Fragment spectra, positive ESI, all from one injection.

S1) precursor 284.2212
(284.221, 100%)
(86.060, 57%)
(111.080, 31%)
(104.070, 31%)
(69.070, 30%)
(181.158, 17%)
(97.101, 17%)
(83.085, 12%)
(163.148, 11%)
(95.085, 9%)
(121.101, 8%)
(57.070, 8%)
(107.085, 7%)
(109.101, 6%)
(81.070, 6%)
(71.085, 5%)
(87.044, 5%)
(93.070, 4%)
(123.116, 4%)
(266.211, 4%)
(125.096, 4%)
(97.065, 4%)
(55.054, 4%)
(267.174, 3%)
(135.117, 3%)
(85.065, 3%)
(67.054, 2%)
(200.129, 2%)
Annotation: Composition C16H30NO3+; not identified further. Confidence 0.99. Retention time: 336 s.
Fragment ions: 284.221 C16H30NO3+ (precursor); 266.211 C16H28NO2+; 181.158 C12H21O+; 163.148 C12H19+; 135.117 C10H15+; 125.096 C8H13O+; 123.116 C9H15+; 111.080 C7H11O+; 109.101 C8H13+; 107.085 C8H11+; 104.070 C4H10NO2+; 97.101 C7H13+; 97.065 C6H9O+; 95.085 C7H11+; 93.070 C7H9+; 87.044 C4H7O2+; 86.060 C4H8NO+; 85.065 C5H9O+; 83.085 C6H11+; 81.070 C6H9+; 71.085 C5H11+; 69.070 C5H9+; 67.054 C5H7+; 57.070 C4H9+; 55.054 C4H7+

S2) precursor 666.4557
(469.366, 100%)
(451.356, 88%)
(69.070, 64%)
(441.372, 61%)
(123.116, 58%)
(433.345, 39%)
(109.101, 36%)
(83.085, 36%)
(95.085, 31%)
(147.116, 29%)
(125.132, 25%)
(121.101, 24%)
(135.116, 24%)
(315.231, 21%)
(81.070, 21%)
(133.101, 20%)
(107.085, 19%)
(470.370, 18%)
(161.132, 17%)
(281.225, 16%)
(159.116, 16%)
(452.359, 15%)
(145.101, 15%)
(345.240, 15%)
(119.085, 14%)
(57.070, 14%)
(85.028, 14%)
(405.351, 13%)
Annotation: Ion C37H64NO9+, likely [M+NH4]+ of C37H60O9; structure open. Confidence 0.99. Retention time: 347 s.
Fragment ions: 469.366 C31H49O3+; 441.372 C30H49O2+; 315.231 C21H31O2+; 281.225 C21H29+; 161.132 C12H17+; 159.116 C12H15+; 147.116 C11H15+; 145.101 C11H13+; 135.116 C10H15+; 133.101 C10H13+; 125.132 C9H17+; 123.116 C9H15+; 119.085 C9H11+; 109.101 C8H13+; 107.085 C8H11+; 95.085 C7H11+; 85.028 C4H5O2+; 83.085 C6H11+; 81.070 C6H9+; 69.070 C5H9+; 57.070 C4H9+

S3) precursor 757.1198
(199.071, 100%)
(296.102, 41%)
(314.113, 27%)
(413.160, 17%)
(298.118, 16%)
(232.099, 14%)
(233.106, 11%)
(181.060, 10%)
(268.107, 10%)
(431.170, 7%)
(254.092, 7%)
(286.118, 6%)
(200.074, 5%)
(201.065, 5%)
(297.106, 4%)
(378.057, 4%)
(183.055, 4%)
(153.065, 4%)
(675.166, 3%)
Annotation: Neutral formula C32H32N6O8S4 ([M+H]+); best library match Verticillin D, SMILES CC(O)C12SSC3(C(=O)N1C)C(O)C1(C45c6ccccc6NC4N4C(=O)C6(C(C)O)SSC4(C(=O)N6C)C5O)c4ccccc4NC1N3C2=O. Retention time: 340 s.

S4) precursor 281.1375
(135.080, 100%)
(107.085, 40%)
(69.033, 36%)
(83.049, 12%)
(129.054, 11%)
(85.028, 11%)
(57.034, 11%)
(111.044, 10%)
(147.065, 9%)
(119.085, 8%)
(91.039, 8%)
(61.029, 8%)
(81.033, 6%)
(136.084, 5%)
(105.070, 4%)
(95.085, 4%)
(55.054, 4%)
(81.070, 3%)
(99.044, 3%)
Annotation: Composition C15H21O5+; not identified further. Confidence 1.00. Retention time: 346 s.
Fragment ions: 147.065 C6H11O4+; 135.080 C9H11O+; 129.054 C6H9O3+; 119.085 C9H11+; 111.044 C6H7O2+; 107.085 C8H11+; 105.070 C8H9+; 91.039 C3H7O3+; 85.028 C4H5O2+; 83.049 C5H7O+; 81.033 C5H5O+; 69.033 C4H5O+; 61.029 C2H5O2+; 57.034 C3H5O+
Candidates for C15H22O6 [M+H-H2O]+, with the chance of each: Cc1ccc(C2OC(CO)C(O)C(C(O)CO)O2)cc1C (0.27); Cc1ccc(C2OCC(O)C(C(O)C(O)CO)O2)cc1C (0.09); Cc1ccc(C2OCC(O)C(C(O)C(O)CO)O2)c(C)c1 (0.07); none of these (0.57)

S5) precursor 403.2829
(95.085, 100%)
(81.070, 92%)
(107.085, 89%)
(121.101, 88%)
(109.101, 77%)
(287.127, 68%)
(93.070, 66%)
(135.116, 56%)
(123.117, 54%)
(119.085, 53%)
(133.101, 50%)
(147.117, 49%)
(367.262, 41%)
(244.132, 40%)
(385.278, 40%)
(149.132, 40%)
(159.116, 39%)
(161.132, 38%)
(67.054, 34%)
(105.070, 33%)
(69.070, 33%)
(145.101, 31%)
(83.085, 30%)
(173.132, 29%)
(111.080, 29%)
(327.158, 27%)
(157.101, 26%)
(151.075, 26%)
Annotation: Composition C25H39O4+; not identified further. Confidence 1.00. Retention time: 335 s.
Fragment ions: 367.262 C25H35O2+; 173.132 C13H17+; 161.132 C12H17+; 159.116 C12H15+; 157.101 C12H13+; 151.075 C9H11O2+; 149.132 C11H17+; 147.117 C11H15+; 145.101 C11H13+; 135.116 C10H15+; 133.101 C10H13+; 123.117 C9H15+; 119.085 C9H11+; 111.080 C7H11O+; 109.101 C8H13+; 107.085 C8H11+; 105.070 C8H9+; 95.085 C7H11+; 93.070 C7H9+; 83.085 C6H11+; 81.070 C6H9+; 69.070 C5H9+; 67.054 C5H7+
Candidates for C25H38O4 [M+H]+, with the chance of each: terpestacin, CC1=CCC2(C)C(=O)C(O)=C(C(C)CO)C2CC=C(C)C(O)CCC(C)=CCC1 (0.50); none of these (0.50)

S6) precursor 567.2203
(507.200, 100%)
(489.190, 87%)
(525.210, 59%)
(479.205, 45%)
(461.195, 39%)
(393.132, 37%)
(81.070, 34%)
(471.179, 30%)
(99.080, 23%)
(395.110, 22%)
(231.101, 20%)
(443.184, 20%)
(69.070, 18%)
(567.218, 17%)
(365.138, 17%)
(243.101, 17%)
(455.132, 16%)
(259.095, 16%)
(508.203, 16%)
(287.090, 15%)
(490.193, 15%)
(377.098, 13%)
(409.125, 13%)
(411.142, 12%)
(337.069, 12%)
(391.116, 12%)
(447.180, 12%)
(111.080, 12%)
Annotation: Composition C31H35O10+; not identified further. Confidence 0.95. Retention time: 331 s.
Fragment ions: 567.218 C31H35O10+ (precursor); 525.210 C29H33O9+; 507.200 C29H31O8+; 489.190 C29H29O7+; 479.205 C28H31O7+; 471.179 C29H27O6+; 461.195 C28H29O6+; 455.132 C24H23O9+; 447.180 C27H27O6+; 443.184 C28H27O5+; 411.142 C23H23O7+; 393.132 C23H21O6+; 391.116 C23H19O6+; 365.138 C22H21O5+; 337.069 C19H13O6+; 259.095 C15H15O4+; 243.101 C15H15O3+; 231.101 C14H15O3+; 111.080 C7H11O+; 99.080 C6H11O+; 81.070 C6H9+; 69.070 C5H9+

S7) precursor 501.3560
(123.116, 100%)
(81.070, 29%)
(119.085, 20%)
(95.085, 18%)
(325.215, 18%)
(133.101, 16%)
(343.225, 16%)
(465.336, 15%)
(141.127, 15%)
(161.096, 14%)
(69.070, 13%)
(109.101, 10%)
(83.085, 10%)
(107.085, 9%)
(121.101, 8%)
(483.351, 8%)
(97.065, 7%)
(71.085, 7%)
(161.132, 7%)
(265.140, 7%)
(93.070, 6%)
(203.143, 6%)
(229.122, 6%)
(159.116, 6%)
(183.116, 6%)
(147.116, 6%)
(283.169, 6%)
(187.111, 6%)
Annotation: Composition C31H49O5+; not identified further. Confidence 1.00. Retention time: 333 s.
Fragment ions: 465.336 C31H45O3+; 343.225 C22H31O3+; 325.215 C22H29O2+; 283.169 C19H23O2+; 229.122 C15H17O2+; 203.143 C14H19O+; 187.111 C13H15O+; 183.116 C14H15+; 161.132 C12H17+; 161.096 C11H13O+; 159.116 C12H15+; 147.116 C11H15+; 141.127 C9H17O+; 133.101 C10H13+; 123.116 C9H15+; 119.085 C9H11+; 109.101 C8H13+; 107.085 C8H11+; 97.065 C6H9O+; 95.085 C7H11+; 93.070 C7H9+; 83.085 C6H11+; 81.070 C6H9+; 71.085 C5H11+; 69.070 C5H9+

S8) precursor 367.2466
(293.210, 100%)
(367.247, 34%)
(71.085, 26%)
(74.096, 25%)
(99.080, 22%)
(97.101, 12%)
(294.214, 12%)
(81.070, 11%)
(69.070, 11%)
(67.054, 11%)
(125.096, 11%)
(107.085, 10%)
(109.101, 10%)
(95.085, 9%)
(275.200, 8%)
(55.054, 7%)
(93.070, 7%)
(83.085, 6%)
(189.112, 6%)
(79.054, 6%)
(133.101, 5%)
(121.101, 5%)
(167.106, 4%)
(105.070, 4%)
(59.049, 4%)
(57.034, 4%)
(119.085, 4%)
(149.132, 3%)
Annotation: Composition C21H35O5+; not identified further. Confidence 0.96. Retention time: 351 s.
Fragment ions: 367.247 C21H35O5+ (precursor); 293.210 C18H29O3+; 275.200 C18H27O2+; 189.112 C9H17O4+; 167.106 C10H15O2+; 133.101 C10H13+; 125.096 C8H13O+; 109.101 C8H13+; 107.085 C8H11+; 105.070 C8H9+; 99.080 C6H11O+; 97.101 C7H13+; 95.085 C7H11+; 93.070 C7H9+; 83.085 C6H11+; 81.070 C6H9+; 79.054 C6H7+; 71.085 C5H11+; 69.070 C5H9+; 67.054 C5H7+; 59.049 C3H7O+; 55.054 C4H7+

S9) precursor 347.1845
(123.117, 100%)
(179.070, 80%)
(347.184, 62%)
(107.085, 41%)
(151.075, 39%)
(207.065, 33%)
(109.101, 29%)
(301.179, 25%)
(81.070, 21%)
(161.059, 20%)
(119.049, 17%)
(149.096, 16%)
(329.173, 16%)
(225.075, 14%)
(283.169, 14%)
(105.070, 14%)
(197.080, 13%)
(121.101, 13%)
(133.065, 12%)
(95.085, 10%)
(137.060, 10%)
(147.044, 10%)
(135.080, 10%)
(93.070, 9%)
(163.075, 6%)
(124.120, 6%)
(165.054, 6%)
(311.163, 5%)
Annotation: Composition C20H27O5+; not identified further. Confidence 1.00. Retention time: 342 s.
Fragment ions: 347.184 C20H27O5+ (precursor); 329.173 C20H25O4+; 311.163 C20H23O3+; 301.179 C19H25O3+; 283.169 C19H23O2+; 225.075 C11H13O5+; 207.065 C11H11O4+; 197.080 C10H13O4+; 179.070 C10H11O3+; 165.054 C9H9O3+; 163.075 C10H11O2+; 161.059 C10H9O2+; 151.075 C9H11O2+; 149.096 C10H13O+; 147.044 C9H7O2+; 137.060 C8H9O2+; 135.080 C9H11O+; 133.065 C9H9O+; 123.117 C9H15+; 119.049 C8H7O+; 109.101 C8H13+; 107.085 C8H11+; 105.070 C8H9+; 95.085 C7H11+; 93.070 C7H9+; 81.070 C6H9+

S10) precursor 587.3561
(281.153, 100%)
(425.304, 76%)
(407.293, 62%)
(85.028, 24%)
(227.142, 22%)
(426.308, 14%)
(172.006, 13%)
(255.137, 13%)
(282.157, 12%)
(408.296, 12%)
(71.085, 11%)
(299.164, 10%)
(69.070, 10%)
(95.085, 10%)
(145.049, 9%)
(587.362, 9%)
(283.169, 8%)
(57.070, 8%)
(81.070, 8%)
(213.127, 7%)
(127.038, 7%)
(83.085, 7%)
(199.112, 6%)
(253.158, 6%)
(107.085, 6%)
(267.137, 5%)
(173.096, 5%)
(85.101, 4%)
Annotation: Composition C34H51O8+; not identified further. Confidence 0.96. Retention time: 335 s.
Fragment ions: 587.362 C34H51O8+ (precursor); 425.304 C28H41O3+; 407.293 C28H39O2+; 299.164 C19H23O3+; 283.169 C19H23O2+; 281.153 C19H21O2+; 267.137 C18H19O2+; 255.137 C17H19O2+; 253.158 C18H21O+; 227.142 C16H19O+; 213.127 C15H17O+; 199.112 C14H15O+; 173.096 C12H13O+; 145.049 C6H9O4+; 127.038 C6H7O3+; 107.085 C8H11+; 95.085 C7H11+; 85.101 C6H13+; 85.028 C4H5O2+; 83.085 C6H11+; 81.070 C6H9+; 71.085 C5H11+; 69.070 C5H9+; 57.070 C4H9+

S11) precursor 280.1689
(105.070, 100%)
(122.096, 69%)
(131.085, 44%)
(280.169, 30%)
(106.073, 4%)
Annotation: Ion C19H22NO+, likely [M+H]+ of C19H21NO; structure open. Confidence 0.99. Retention time: 353 s.
Fragment ions: 280.169 C19H22NO+ (precursor); 131.085 C10H11+; 122.096 C8H12N+; 105.070 C8H9+
Candidates for C19H21NO [M+H]+, with the chance of each: 2-(2,3-dihydro-1H-inden-5-yl)-N-(2-phenylethyl)acetamide, O=C(Cc1ccc2c(c1)CCC2)NCCc1ccccc1 (0.13); none of these (0.87)

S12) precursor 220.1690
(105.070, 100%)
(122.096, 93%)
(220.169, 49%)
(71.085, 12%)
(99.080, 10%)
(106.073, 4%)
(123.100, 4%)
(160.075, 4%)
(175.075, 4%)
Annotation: Ion C14H22NO+, likely [M+H]+ of C14H21NO; structure open. Likely class: Fatty Acyls. Confidence 0.97. Retention time: 337 s.
Fragment ions: 220.169 C14H22NO+ (precursor); 122.096 C8H12N+; 105.070 C8H9+; 99.080 C6H11O+; 71.085 C5H11+
Candidates for C14H21NO [M+H]+, with the chance of each: Phenylethylamide 219.2, CCCCCC(=O)NCCc1ccccc1 (0.13); none of these (0.87)

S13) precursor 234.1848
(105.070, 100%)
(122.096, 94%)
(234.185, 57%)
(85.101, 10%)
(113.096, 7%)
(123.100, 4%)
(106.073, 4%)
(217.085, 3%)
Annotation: Ion C15H24NO+, likely [M+H]+ of C15H23NO; structure open. Likely class: Fatty Acyls. Confidence 0.99. Retention time: 342 s.
Fragment ions: 234.185 C15H24NO+ (precursor); 122.096 C8H12N+; 113.096 C7H13O+; 105.070 C8H9+; 85.101 C6H13+
Candidates for C15H23NO [M+H]+, with the chance of each: N-(2-phenylethyl)heptanamide, CCCCCCC(=O)NCCc1ccccc1 (in silico) (0.10); none of these (0.90)

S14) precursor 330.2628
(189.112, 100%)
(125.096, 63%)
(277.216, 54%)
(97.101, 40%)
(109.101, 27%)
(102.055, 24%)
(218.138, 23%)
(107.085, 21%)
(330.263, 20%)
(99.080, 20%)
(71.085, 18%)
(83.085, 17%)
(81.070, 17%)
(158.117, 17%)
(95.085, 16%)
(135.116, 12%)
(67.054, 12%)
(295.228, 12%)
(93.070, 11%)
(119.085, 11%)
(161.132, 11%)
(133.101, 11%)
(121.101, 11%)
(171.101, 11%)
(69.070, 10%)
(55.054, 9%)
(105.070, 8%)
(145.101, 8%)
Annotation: Composition C18H36NO4+; not identified further. Likely class: Fatty Acyls. Confidence 1.00. Retention time: 335 s.
Fragment ions: 330.263 C18H36NO4+ (precursor); 277.216 C18H29O2+; 218.138 C10H20NO4+; 189.112 C9H17O4+; 171.101 C9H15O3+; 161.132 C12H17+; 158.117 C8H16NO2+; 145.101 C11H13+; 135.116 C10H15+; 133.101 C10H13+; 125.096 C8H13O+; 119.085 C9H11+; 109.101 C8H13+; 107.085 C8H11+; 105.070 C8H9+; 99.080 C6H11O+; 97.101 C7H13+; 95.085 C7H11+; 93.070 C7H9+; 83.085 C6H11+; 81.070 C6H9+; 71.085 C5H11+; 69.070 C5H9+; 67.054 C5H7+; 55.054 C4H7+

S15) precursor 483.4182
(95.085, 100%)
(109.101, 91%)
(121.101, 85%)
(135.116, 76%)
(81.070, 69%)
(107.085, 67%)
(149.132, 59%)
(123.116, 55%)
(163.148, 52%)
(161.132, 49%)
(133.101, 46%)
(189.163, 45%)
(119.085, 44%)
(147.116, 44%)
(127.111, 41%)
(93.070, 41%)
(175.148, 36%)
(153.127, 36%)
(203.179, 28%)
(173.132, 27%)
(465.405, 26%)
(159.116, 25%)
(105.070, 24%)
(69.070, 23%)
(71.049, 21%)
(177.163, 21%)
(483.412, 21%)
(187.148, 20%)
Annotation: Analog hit: Protopanaxadiol | CC(C)=CCCC(C)(O)C1CCC2(C)C1C(O)CC1C3(C)CCC(O)C(C)(C)C3CCC12C | [M+H-2H2O]+ | delta +58.0419 | +C3H6O. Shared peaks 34, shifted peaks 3. That gives C33H55O2+. The formula is firmer than the structure. Retention time: 348 s.
Fragment ions: 203.179 C15H23+; 189.163 C14H21+; 187.148 C14H19+; 177.163 C13H21+; 175.148 C13H19+; 173.132 C13H17+; 163.148 C12H19+; 161.132 C12H17+; 159.116 C12H15+; 153.127 C10H17O+; 149.132 C11H17+; 147.116 C11H15+; 135.116 C10H15+; 133.101 C10H13+; 127.111 C8H15O+; 123.116 C9H15+; 119.085 C9H11+; 109.101 C8H13+; 107.085 C8H11+; 105.070 C8H9+; 95.085 C7H11+; 93.070 C7H9+; 81.070 C6H9+; 69.070 C5H9+

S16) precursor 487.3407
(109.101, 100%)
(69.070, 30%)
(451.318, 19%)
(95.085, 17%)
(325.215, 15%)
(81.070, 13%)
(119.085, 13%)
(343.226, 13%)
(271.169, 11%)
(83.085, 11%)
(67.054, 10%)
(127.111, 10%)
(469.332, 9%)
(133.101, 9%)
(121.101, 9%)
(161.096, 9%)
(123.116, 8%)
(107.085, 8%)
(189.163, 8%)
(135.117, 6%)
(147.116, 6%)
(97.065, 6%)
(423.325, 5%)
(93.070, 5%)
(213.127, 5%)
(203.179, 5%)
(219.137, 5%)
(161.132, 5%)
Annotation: Composition C30H47O5+; not identified further. Confidence 1.00. Retention time: 352 s.
Fragment ions: 469.332 C30H45O4+; 451.318 C30H43O3+; 423.325 C29H43O2+; 343.226 C22H31O3+; 325.215 C22H29O2+; 271.169 C18H23O2+; 219.137 C14H19O2+; 213.127 C15H17O+; 203.179 C15H23+; 189.163 C14H21+; 161.132 C12H17+; 161.096 C11H13O+; 147.116 C11H15+; 135.117 C10H15+; 133.101 C10H13+; 127.111 C8H15O+; 123.116 C9H15+; 119.085 C9H11+; 109.101 C8H13+; 107.085 C8H11+; 97.065 C6H9O+; 95.085 C7H11+; 93.070 C7H9+; 83.085 C6H11+; 81.070 C6H9+; 69.070 C5H9+; 67.054 C5H7+

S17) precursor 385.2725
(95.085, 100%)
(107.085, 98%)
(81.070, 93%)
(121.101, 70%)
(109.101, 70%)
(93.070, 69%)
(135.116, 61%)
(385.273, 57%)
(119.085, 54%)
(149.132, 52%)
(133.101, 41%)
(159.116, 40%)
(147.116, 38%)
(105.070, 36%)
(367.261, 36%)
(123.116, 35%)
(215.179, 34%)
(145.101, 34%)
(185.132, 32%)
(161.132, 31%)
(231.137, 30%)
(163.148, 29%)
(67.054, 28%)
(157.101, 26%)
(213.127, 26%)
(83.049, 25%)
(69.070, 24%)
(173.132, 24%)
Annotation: C25H38O4, seen as [M+H-H2O]+. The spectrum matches terpestacin, CC1=CCC2(C)C(=O)C(O)=C(C(C)CO)C2CC=C(C)C(O)CCC(C)=CCC1 (MSI level 2). Retention time: 333 s.
Fragment ions: 385.273 C25H37O3+ (precursor); 367.261 C25H35O2+; 231.137 C15H19O2+; 215.179 C16H23+; 213.127 C15H17O+; 185.132 C14H17+; 173.132 C13H17+; 163.148 C12H19+; 161.132 C12H17+; 159.116 C12H15+; 157.101 C12H13+; 149.132 C11H17+; 147.116 C11H15+; 145.101 C11H13+; 135.116 C10H15+; 133.101 C10H13+; 123.116 C9H15+; 119.085 C9H11+; 109.101 C8H13+; 107.085 C8H11+; 105.070 C8H9+; 95.085 C7H11+; 93.070 C7H9+; 81.070 C6H9+

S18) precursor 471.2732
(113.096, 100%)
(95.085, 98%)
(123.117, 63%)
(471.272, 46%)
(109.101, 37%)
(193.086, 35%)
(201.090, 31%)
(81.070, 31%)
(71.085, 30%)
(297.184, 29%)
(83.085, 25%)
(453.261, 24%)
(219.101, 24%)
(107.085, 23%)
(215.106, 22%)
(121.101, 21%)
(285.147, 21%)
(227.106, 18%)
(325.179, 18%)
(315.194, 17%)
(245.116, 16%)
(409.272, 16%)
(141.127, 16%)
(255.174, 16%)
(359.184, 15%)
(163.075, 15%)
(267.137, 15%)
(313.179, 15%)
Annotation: Composition C28H39O6+; not identified further. Confidence 0.97. Retention time: 342 s.
Fragment ions: 471.272 C28H39O6+ (precursor); 453.261 C28H37O5+; 409.272 C27H37O3+; 359.184 C21H27O5+; 325.179 C21H25O3+; 315.194 C20H27O3+; 313.179 C20H25O3+; 297.184 C20H25O2+; 285.147 C18H21O3+; 267.137 C18H19O2+; 255.174 C18H23O+; 245.116 C15H17O3+; 227.106 C15H15O2+; 219.101 C13H15O3+; 215.106 C14H15O2+; 201.090 C13H13O2+; 193.086 C11H13O3+; 163.075 C10H11O2+; 141.127 C9H17O+; 123.117 C9H15+; 113.096 C7H13O+; 109.101 C8H13+; 107.085 C8H11+; 95.085 C7H11+; 83.085 C6H11+; 81.070 C6H9+; 71.085 C5H11+

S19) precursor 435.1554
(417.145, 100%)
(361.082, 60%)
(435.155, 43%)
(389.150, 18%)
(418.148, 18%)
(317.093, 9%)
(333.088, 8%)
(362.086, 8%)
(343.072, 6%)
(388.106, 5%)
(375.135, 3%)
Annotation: Ion C23H28ClO6+, likely [M+H]+ of C23H27ClO6; structure open. Confidence 0.99. Retention time: 333 s.
Fragment ions: 435.155 C23H28ClO6+ (precursor); 417.145 C23H26ClO5+; 389.150 C22H26ClO4+; 361.082 C19H18ClO5+; 333.088 C18H18ClO4+; 317.093 C18H18ClO3+
Candidates for C23H27ClO6 [M+H]+, with the chance of each: chaetomugilin D, CCC(C)C=CC1=CC2=C(Cl)C(=O)C3(C)OC4(O)C(C)C(C)OC(=O)C4C3C2=CO1 (0.08); CCC(C)C=CC1=CC2=C(Cl)C(=O)C3OC4(O)C(C)C(C)OC(=O)C4(C)C3C2=CO1 (0.03); none of these (0.89)

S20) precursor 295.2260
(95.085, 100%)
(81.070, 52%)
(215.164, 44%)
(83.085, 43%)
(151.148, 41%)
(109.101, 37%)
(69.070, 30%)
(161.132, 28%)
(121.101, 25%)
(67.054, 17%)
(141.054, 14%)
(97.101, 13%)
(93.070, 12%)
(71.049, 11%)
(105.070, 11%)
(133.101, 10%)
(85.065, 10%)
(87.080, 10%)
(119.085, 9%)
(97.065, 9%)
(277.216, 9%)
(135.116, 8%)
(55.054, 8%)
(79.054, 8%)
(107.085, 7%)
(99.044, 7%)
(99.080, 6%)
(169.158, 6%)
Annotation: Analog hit: FA 18:2 | [M+H]+ | delta +13.9793 | +O -H2. (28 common, 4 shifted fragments) That gives C18H30O3 ([M+H]+). The formula is firmer than the structure. Retention time: 350 s.
Fragment ions: 161.132 C12H17+; 135.116 C10H15+; 133.101 C10H13+; 119.085 C9H11+; 109.101 C8H13+; 107.085 C8H11+; 105.070 C8H9+; 99.080 C6H11O+; 99.044 C5H7O2+; 97.101 C7H13+; 97.065 C6H9O+; 95.085 C7H11+; 93.070 C7H9+; 85.065 C5H9O+; 83.085 C6H11+; 81.070 C6H9+; 79.054 C6H7+; 71.049 C4H7O+; 69.070 C5H9+; 67.054 C5H7+; 55.054 C4H7+

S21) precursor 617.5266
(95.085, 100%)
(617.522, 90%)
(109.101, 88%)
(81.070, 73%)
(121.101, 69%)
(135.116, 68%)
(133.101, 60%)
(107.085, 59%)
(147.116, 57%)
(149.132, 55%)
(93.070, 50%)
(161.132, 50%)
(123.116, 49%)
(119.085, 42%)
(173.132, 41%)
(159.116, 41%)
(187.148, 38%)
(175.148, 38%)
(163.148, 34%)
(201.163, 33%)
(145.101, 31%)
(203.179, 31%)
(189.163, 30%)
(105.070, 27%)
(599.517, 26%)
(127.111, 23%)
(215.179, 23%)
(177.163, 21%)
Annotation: Precursor ion composition C43H69O2+; no structure assigned. Retention time: 330 s.
Fragment ions: 617.522 C43H69O2+ (precursor); 599.517 C43H67O+; 215.179 C16H23+; 203.179 C15H23+; 201.163 C15H21+; 189.163 C14H21+; 187.148 C14H19+; 177.163 C13H21+; 175.148 C13H19+; 173.132 C13H17+; 163.148 C12H19+; 161.132 C12H17+; 159.116 C12H15+; 149.132 C11H17+; 147.116 C11H15+; 145.101 C11H13+; 135.116 C10H15+; 133.101 C10H13+; 127.111 C8H15O+; 123.116 C9H15+; 119.085 C9H11+; 109.101 C8H13+; 107.085 C8H11+; 105.070 C8H9+; 95.085 C7H11+; 93.070 C7H9+; 81.070 C6H9+

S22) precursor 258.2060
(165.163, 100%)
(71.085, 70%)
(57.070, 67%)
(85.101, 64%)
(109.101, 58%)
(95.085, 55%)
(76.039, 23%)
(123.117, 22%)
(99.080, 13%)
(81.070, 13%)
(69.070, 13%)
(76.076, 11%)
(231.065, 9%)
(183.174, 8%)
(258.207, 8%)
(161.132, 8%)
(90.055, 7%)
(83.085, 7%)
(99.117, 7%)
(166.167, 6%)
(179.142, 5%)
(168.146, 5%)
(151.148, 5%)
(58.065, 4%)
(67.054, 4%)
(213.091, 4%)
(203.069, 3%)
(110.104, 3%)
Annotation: Ion C14H28NO3+, likely [M+H]+ of C14H27NO3; structure open. Likely class: Carboxylic acids and derivatives. Confidence 0.98. Retention time: 336 s.
Fragment ions: 258.207 C14H28NO3+ (precursor); 183.174 C12H23O+; 179.142 C12H19O+; 165.163 C12H21+; 161.132 C12H17+; 151.148 C11H19+; 123.117 C9H15+; 109.101 C8H13+; 99.117 C7H15+; 99.080 C6H11O+; 95.085 C7H11+; 90.055 C3H8NO2+; 85.101 C6H13+; 83.085 C6H11+; 81.070 C6H9+; 76.076 C3H10NO+; 76.039 C2H6NO2+; 71.085 C5H11+; 69.070 C5H9+; 57.070 C4H9+

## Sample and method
Sample origin: Alternaria
Mass spectrometer: Q Exactive
Preparation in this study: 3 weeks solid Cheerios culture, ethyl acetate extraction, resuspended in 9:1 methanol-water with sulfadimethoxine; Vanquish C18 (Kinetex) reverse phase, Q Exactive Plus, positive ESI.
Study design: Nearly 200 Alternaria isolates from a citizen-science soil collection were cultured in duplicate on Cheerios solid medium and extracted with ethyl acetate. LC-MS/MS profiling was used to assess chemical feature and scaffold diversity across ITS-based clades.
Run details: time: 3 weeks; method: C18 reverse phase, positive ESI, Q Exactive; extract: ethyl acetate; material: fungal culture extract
Dataset: Chemical and Genetic Fungal Diversity
MassIVE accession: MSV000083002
